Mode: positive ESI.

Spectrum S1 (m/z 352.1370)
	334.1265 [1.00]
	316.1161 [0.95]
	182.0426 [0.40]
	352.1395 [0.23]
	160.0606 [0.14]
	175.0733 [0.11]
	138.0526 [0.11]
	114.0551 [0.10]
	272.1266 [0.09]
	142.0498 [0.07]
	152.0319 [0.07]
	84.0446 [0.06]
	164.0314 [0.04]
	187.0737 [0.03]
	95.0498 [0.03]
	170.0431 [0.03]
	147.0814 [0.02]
Ion formula C15H23NNaO7+; adduct and structure open. This ion alone may not settle the call. (p = 0.96). RT = 2.2 min.
Annotated peaks: 352.1395: precursor; 334.1265: C15H21NNaO6+ loss of H2O; 272.1266: C14H19NNaO3+ loss of CH4O4; 182.0426: C6H9NNaO4+; 175.0733: C9H12NaO2+; 164.0314: C6H7NNaO3+; 160.0606: C6H10NO4+; 152.0319: C5H7NNaO3+; 142.0498: C6H8NO3+; 138.0526: C5H9NNaO2+; 114.0551: C5H8NO2+; 84.0446: C4H6NO+

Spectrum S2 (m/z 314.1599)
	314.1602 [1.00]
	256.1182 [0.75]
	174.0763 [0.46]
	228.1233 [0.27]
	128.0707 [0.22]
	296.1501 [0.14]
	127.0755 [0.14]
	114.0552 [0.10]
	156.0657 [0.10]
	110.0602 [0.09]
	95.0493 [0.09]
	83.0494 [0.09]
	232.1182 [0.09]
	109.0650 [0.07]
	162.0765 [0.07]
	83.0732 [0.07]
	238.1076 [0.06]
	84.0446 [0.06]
Ion formula C15H24NO6+; adduct and structure open. (p = 0.99). RT = 2.2 min.
Annotated peaks: 314.1602: precursor; 296.1501: C15H22NO5+ loss of H2O; 256.1182: C12H18NO5+ loss of C3H6O; 238.1076: C12H16NO4+ loss of C3H8O2; 232.1182: C10H18NO5+ loss of C5H6O; 228.1233: C11H18NO4+ loss of C4H6O2; 174.0763: C7H12NO4+; 162.0765: C6H12NO4+; 156.0657: C7H10NO3+; 128.0707: C6H10NO2+; 127.0755: C7H11O2+; 114.0552: C5H8NO2+; 110.0602: C6H8NO+; 109.0650: C7H9O+; 95.0493: C6H7O+; 84.0446: C4H6NO+; 83.0494: C5H7O+

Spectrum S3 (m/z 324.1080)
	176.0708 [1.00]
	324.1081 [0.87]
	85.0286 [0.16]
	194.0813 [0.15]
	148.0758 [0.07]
Ion formula C15H18NO7+; adduct and structure open. (p = 0.99). RT = 2.3 min.
Annotated peaks: 324.1081: precursor; 194.0813: C10H12NO3+; 176.0708: C10H10NO2+; 148.0758: C9H10NO+; 85.0286: C4H5O2+

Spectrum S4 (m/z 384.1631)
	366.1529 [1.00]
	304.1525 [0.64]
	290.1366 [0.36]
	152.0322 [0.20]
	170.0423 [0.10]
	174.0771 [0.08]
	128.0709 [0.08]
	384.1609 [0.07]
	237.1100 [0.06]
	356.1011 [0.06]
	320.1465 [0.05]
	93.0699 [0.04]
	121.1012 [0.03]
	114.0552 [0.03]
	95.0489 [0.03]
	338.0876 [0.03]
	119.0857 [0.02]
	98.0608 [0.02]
Best ion formula, uncertain: C16H27NNaO8+. This ion alone may not settle the call. (p = 0.79). RT = 2.3 min.
Annotated peaks: 384.1609: precursor; 366.1529: C16H25NNaO7+ loss of H2O; 320.1465: C15H23NNaO5+ loss of CH2O2 + H2O; 304.1525: C15H23NNaO4+ loss of CH4O4; 290.1366: C14H21NNaO4+ loss of C2H6O4; 237.1100: C11H18NaO4+; 174.0771: C7H12NO4+; 170.0423: C5H9NNaO4+; 152.0322: C5H7NNaO3+; 128.0709: C6H10NO2+; 93.0699: C7H9+

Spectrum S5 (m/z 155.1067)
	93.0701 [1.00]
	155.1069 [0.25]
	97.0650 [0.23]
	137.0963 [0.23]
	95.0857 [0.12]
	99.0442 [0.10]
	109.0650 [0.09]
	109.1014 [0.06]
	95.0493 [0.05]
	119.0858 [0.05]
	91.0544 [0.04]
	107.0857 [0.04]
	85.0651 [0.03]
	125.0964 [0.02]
C9H15O2+; most likely C9H14O2 as [M+H]+. No structure assigned. (p = 0.71). RT = 2.3 min.
Annotated peaks: 155.1069: precursor; 119.0858: C9H11+ loss of 2 H2O; 109.1014: C8H13+ loss of CH2O2; 109.0650: C7H9O+ loss of C2H6O; 107.0857: C8H11+ loss of CH4O2; 99.0442: C5H7O2+ loss of C4H8; 97.0650: C6H9O+ loss of C3H6O; 95.0857: C7H11+ loss of C2H4O2; 95.0493: C6H7O+ loss of C3H8O; 93.0701: C7H9+ loss of C2H6O2; 91.0544: C7H7+ loss of C2H8O2

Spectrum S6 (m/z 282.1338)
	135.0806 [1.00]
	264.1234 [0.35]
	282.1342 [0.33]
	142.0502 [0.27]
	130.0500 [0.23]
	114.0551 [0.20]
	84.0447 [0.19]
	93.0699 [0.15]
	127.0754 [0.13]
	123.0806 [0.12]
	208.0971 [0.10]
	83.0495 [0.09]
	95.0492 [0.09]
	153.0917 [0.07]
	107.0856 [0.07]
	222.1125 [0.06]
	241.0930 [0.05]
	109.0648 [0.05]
Ion formula C14H20NO5+; adduct and structure open. (p = 1.00). RT = 2.3 min.
Annotated peaks: 282.1342: precursor; 264.1234: C14H18NO4+ loss of H2O; 222.1125: C12H16NO3+ loss of C2H4O2; 208.0971: C11H14NO3+ loss of C3H6O2; 153.0917: C9H13O2+; 142.0502: C6H8NO3+; 135.0806: C9H11O+; 130.0500: C5H8NO3+; 127.0754: C7H11O2+; 123.0806: C8H11O+; 114.0551: C5H8NO2+; 109.0648: C7H9O+; 107.0856: C8H11+; 95.0492: C6H7O+; 93.0699: C7H9+; 84.0447: C4H6NO+; 83.0495: C5H7O+

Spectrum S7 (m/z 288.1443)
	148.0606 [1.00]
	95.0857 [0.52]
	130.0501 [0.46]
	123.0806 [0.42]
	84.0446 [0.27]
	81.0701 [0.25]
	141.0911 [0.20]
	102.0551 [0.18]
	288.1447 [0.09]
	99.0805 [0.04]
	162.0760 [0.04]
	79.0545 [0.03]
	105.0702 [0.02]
Ion formula C13H22NO6+; adduct and structure open. (p = 1.00). RT = 2.3 min.
Annotated peaks: 288.1447: precursor; 148.0606: C5H10NO4+; 141.0911: C8H13O2+; 130.0501: C5H8NO3+; 123.0806: C8H11O+; 102.0551: C4H8NO2+; 99.0805: C6H11O+; 95.0857: C7H11+; 84.0446: C4H6NO+; 81.0701: C6H9+

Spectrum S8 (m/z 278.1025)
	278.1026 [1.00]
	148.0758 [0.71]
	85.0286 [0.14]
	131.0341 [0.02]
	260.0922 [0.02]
C14H16NO5+; most likely C14H15NO5 as [M+H]+. No structure assigned. (p = 0.88). RT = 2.4 min.
Annotated peaks: 278.1026: precursor; 148.0758: C9H10NO+; 85.0286: C4H5O2+

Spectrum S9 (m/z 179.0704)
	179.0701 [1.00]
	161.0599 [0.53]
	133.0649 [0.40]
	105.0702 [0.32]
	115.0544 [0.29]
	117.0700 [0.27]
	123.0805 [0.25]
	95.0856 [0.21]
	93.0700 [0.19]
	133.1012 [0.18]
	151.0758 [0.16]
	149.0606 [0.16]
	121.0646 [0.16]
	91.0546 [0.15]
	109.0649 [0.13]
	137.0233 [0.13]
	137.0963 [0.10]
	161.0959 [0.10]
Ion formula C10H11O3+; adduct and structure open. (p = 1.00). RT = 2.4 min.
Annotated peaks: 179.0701: precursor; 161.0599: C10H9O2+ loss of H2O; 151.0758: C9H11O2+ loss of CO; 149.0606: C9H9O2+ loss of CH2O; 137.0233: C7H5O3+ loss of C3H6; 133.0649: C9H9O+ loss of CH2O2; 123.0805: C8H11O+ loss of C2O2; 121.0646: C8H9O+ loss of C2H2O2; 117.0700: C9H9+ loss of CH2O3; 115.0544: C9H7+ loss of CH2O2 + H2O; 109.0649: C7H9O+ loss of C3H2O2; 105.0702: C8H9+ loss of C2H2O3; 95.0856: C7H11+ loss of C3O3; 93.0700: C7H9+ loss of C3H2O3; 91.0546: C7H7+ loss of C3H4O3

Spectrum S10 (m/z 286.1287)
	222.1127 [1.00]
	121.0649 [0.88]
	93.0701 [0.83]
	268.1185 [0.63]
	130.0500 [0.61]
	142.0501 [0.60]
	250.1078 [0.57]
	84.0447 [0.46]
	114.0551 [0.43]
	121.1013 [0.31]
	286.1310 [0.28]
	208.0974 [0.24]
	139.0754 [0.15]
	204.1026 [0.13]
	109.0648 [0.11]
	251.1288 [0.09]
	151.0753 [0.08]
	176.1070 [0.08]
Ion formula C13H20NO6+; adduct and structure open. (p = 0.99). RT = 2.4 min.
Annotated peaks: 286.1310: precursor; 268.1185: C13H18NO5+ loss of H2O; 250.1078: C13H16NO4+ loss of 2 H2O; 222.1127: C12H16NO3+ loss of CH2O2 + H2O; 208.0974: C11H14NO3+ loss of C2H6O3; 204.1026: C12H14NO2+ loss of CH6O4; 176.1070: C11H14NO+; 151.0753: C9H11O2+; 142.0501: C6H8NO3+; 139.0754: C8H11O2+; 130.0500: C5H8NO3+; 121.0649: C8H9O+; 114.0551: C5H8NO2+; 109.0648: C7H9O+; 93.0701: C7H9+; 84.0447: C4H6NO+

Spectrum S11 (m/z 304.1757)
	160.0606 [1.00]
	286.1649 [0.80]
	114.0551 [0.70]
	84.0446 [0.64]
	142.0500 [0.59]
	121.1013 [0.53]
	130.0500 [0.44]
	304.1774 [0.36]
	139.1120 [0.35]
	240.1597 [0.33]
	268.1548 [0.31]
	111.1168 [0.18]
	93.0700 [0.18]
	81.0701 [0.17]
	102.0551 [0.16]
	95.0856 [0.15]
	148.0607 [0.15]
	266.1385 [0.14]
C14H26NO6+; most likely C14H25NO6 as [M+H]+. No structure assigned. (p = 0.97). RT = 2.4 min.
Annotated peaks: 304.1774: precursor; 286.1649: C14H24NO5+ loss of H2O; 268.1548: C14H22NO4+ loss of 2 H2O; 240.1597: C13H22NO3+ loss of CH2O2 + H2O; 160.0606: C6H10NO4+; 148.0607: C5H10NO4+; 142.0500: C6H8NO3+; 139.1120: C9H15O+; 130.0500: C5H8NO3+; 114.0551: C5H8NO2+; 111.1168: C8H15+; 102.0551: C4H8NO2+; 95.0856: C7H11+; 93.0700: C7H9+; 84.0446: C4H6NO+; 81.0701: C6H9+

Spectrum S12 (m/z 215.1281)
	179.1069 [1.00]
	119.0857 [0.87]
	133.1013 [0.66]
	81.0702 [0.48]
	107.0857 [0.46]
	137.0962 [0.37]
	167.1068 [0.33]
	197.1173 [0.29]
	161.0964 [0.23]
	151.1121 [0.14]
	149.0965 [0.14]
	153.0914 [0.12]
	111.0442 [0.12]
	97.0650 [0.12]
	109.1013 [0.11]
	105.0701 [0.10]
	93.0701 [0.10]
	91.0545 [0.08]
C11H19O4+; most likely C11H18O4 as [M+H]+. No structure assigned. (p = 0.83). RT = 2.4 min.
Annotated peaks: 197.1173: C11H17O3+ loss of H2O; 179.1069: C11H15O2+ loss of 2 H2O; 167.1068: C10H15O2+ loss of CH4O2; 161.0964: C11H13O+ loss of 3 H2O; 153.0914: C9H13O2+ loss of C2H6O2; 151.1121: C10H15O+ loss of CH2O2 + H2O; 149.0965: C10H13O+ loss of CH6O3; 133.1013: C10H13+ loss of CH6O4; 119.0857: C9H11+ loss of C2H8O4; 111.0442: C6H7O2+; 109.1013: C8H13+; 107.0857: C8H11+; 105.0701: C8H9+; 97.0650: C6H9O+; 93.0701: C7H9+; 91.0545: C7H7+; 81.0702: C6H9+

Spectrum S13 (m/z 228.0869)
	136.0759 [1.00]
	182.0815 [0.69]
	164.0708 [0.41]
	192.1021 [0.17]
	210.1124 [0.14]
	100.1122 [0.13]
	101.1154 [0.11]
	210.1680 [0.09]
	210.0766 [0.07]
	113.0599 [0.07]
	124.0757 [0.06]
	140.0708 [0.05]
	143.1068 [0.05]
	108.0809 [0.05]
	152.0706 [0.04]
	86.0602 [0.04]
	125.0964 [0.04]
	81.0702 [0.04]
C10H14NO5+; most likely C10H13NO5 as [M+H]+. No structure assigned. (p = 0.93). RT = 2.4 min.
Annotated peaks: 210.0766: C10H12NO4+ loss of H2O; 182.0815: C9H12NO3+ loss of CH2O2; 164.0708: C9H10NO2+ loss of CH2O2 + H2O; 152.0706: C8H10NO2+ loss of C2H4O3; 140.0708: C7H10NO2+ loss of C3H4O3; 136.0759: C8H10NO+ loss of C2H4O4; 124.0757: C7H10NO+; 113.0599: C6H9O2+; 108.0809: C7H10N+; 86.0602: C4H8NO+

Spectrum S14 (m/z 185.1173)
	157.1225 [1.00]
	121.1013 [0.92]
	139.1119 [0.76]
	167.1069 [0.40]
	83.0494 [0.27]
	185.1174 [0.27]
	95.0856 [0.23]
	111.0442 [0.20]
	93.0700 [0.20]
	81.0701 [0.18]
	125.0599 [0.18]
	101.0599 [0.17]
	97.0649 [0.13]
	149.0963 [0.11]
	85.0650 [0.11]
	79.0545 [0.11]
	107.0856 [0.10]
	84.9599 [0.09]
Ion formula C10H17O3+; adduct and structure open. (p = 1.00). RT = 2.5 min.
Annotated peaks: 185.1174: precursor; 167.1069: C10H15O2+ loss of H2O; 157.1225: C9H17O2+ loss of CO; 149.0963: C10H13O+ loss of 2 H2O; 139.1119: C9H15O+ loss of CH2O2; 125.0599: C7H9O2+ loss of C3H8O; 111.0442: C6H7O2+ loss of C4H10O; 107.0856: C8H11+ loss of C2H6O3; 101.0599: C5H9O2+ loss of C5H8O; 97.0649: C6H9O+ loss of C4H8O2; 95.0856: C7H11+ loss of C3H6O3; 93.0700: C7H9+ loss of C3H8O3; 85.0650: C5H9O+; 83.0494: C5H7O+; 81.0701: C6H9+; 79.0545: C6H7+

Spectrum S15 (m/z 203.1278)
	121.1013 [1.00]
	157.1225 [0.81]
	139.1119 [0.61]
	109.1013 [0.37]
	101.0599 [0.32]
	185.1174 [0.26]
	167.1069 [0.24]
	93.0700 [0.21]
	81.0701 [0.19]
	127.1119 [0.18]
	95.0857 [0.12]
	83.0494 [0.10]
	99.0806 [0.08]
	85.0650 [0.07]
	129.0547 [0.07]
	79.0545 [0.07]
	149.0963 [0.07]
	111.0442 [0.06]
Ion formula C10H19O4+; adduct and structure open. (p = 1.00). RT = 2.5 min.
Annotated peaks: 185.1174: C10H17O3+ loss of H2O; 167.1069: C10H15O2+ loss of 2 H2O; 157.1225: C9H17O2+ loss of CH2O2; 149.0963: C10H13O+ loss of 3 H2O; 139.1119: C9H15O+ loss of CH2O2 + H2O; 129.0547: C6H9O3+ loss of C4H10O; 127.1119: C8H15O+ loss of C2H4O3; 111.0442: C6H7O2+ loss of C4H12O2; 109.1013: C8H13+ loss of C2H6O4; 101.0599: C5H9O2+; 99.0806: C6H11O+; 95.0857: C7H11+; 93.0700: C7H9+; 85.0650: C5H9O+; 83.0494: C5H7O+; 81.0701: C6H9+; 79.0545: C6H7+

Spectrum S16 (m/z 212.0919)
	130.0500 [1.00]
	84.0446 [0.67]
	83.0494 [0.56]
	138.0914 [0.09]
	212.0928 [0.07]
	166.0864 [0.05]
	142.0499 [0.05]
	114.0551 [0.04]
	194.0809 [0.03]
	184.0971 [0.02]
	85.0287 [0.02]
Ion formula C10H14NO4+; adduct and structure open. (p = 1.00). RT = 2.5 min.
Annotated peaks: 212.0928: precursor; 166.0864: C9H12NO2+ loss of CH2O2; 142.0499: C6H8NO3+ loss of C4H6O; 138.0914: C8H12NO+ loss of C2H2O3; 130.0500: C5H8NO3+ loss of C5H6O; 114.0551: C5H8NO2+ loss of C5H6O2; 84.0446: C4H6NO+; 83.0494: C5H7O+

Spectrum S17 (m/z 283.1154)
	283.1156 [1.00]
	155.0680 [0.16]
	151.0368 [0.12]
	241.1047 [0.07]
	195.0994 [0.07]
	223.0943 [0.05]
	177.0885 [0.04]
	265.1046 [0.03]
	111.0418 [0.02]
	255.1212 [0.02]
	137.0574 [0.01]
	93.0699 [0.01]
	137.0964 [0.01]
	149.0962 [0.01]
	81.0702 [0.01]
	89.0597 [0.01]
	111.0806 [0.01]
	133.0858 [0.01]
C12H20NaO6+; most likely C12H20O6 as [M+Na]+. No structure assigned. (p = 0.98). RT = 2.5 min.
Annotated peaks: 283.1156: precursor; 265.1046: C12H18NaO5+ loss of H2O; 255.1212: C11H20NaO5+ loss of CO; 241.1047: C10H18NaO5+ loss of C2H2O; 223.0943: C10H16NaO4+ loss of C2H4O2; 195.0994: C9H16NaO3+ loss of C3H4O3; 177.0885: C9H14NaO2+; 155.0680: C6H12NaO3+; 151.0368: C6H8NaO3+; 149.0962: C10H13O+; 137.0574: C6H10NaO2+; 133.0858: C6H13O3+; 111.0806: C7H11O+; 111.0418: C4H8NaO2+; 93.0699: C7H9+; 89.0597: C4H9O2+; 81.0702: C6H9+

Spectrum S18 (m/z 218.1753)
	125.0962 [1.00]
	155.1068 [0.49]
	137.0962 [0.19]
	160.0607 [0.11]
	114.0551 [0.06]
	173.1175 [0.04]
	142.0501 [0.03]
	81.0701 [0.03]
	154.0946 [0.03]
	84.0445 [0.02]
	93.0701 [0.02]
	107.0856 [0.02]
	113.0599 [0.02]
Ion formula C11H24NO3+; adduct and structure open. (p = 0.99). RT = 2.5 min.
Annotated peaks: 173.1175: C9H17O3+ loss of C2H7N; 155.1068: C9H15O2+ loss of C2H9NO; 125.0962: C8H13O+ loss of C3H11NO2

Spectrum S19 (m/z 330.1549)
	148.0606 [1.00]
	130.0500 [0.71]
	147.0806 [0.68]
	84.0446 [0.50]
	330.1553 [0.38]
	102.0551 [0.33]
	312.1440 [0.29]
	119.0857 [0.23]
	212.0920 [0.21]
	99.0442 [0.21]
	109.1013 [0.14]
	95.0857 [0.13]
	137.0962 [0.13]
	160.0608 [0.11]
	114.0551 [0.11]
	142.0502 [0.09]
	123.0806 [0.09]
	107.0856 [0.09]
Ion formula C15H24NO7+; adduct and structure open. (p = 1.00). RT = 2.5 min.
Annotated peaks: 330.1553: precursor; 312.1440: C15H22NO6+ loss of H2O; 212.0920: C10H14NO4+; 160.0608: C6H10NO4+; 148.0606: C5H10NO4+; 147.0806: C10H11O+; 142.0502: C6H8NO3+; 130.0500: C5H8NO3+; 123.0806: C8H11O+; 119.0857: C9H11+; 114.0551: C5H8NO2+; 109.1013: C8H13+; 107.0856: C8H11+; 102.0551: C4H8NO2+; 99.0442: C5H7O2+; 95.0857: C7H11+; 84.0446: C4H6NO+

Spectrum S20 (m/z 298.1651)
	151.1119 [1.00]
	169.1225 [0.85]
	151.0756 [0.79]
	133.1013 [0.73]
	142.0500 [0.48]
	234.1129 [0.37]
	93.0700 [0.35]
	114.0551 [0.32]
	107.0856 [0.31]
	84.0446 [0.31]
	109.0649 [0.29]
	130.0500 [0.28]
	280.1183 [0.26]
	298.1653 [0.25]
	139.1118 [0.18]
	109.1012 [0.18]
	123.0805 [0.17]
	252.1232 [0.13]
Ion formula C15H24NO5+; adduct and structure open. (p = 1.00). RT = 2.5 min.
Annotated peaks: 298.1653: precursor; 252.1232: C13H18NO4+ loss of C2H6O; 234.1129: C13H16NO3+ loss of C2H8O2; 169.1225: C10H17O2+; 151.1119: C10H15O+; 151.0756: C9H11O2+; 142.0500: C6H8NO3+; 139.1118: C9H15O+; 133.1013: C10H13+; 130.0500: C5H8NO3+; 123.0805: C8H11O+; 114.0551: C5H8NO2+; 109.1012: C8H13+; 109.0649: C7H9O+; 107.0856: C8H11+; 93.0700: C7H9+; 84.0446: C4H6NO+

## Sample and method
Instrument: Q Exactive
Sample metadata: run type: standard; method: Q Exactive; material: 7'-COOH-L-NGG
Project: 220420 PcuspJA EnvMetabOrbi
